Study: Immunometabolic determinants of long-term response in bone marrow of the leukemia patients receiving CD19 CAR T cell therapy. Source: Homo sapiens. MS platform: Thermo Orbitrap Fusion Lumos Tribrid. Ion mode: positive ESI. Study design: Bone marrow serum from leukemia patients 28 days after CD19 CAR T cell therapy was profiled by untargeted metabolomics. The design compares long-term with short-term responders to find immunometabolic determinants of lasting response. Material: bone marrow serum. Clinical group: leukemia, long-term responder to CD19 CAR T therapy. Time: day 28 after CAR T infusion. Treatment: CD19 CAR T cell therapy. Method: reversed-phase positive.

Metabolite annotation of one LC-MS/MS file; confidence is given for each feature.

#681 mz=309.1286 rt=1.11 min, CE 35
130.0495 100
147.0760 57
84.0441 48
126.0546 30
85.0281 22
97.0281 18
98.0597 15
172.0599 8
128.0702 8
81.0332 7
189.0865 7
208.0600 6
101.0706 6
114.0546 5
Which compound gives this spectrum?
Ion C11H21N2O8+, likely [M+H]+ of C11H20N2O8; structure open. Class: Carboxylic acids and derivatives. Estimated probability 0.98.
Chance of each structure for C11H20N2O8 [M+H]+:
0.12 NC(=O)CCC(NCC1(O)OCC(O)C(O)C1O)C(=O)O
0.10 NC(=O)CCC(NCC(=O)C(O)C(O)C(O)CO)C(=O)O
0.09 NC(=O)CCC(NC(C=O)C(O)C(O)C(O)CO)C(=O)O (in silico)
0.05 NC(=O)CCC(NC1OC(CO)C(O)C(O)C1O)C(=O)O
0.64 none of these

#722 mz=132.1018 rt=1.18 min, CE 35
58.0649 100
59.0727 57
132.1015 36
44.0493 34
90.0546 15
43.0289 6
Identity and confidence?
Ion C6H14NO2+, likely [M+H]+ of C6H13NO2; structure open. Estimated probability 0.79.

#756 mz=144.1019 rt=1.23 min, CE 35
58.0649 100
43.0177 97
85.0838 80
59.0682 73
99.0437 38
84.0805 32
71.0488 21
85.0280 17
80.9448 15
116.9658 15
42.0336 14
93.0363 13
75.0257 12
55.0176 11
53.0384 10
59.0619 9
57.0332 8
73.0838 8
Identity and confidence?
Composition C7H14NO2+; not identified further. Estimated probability 0.91.
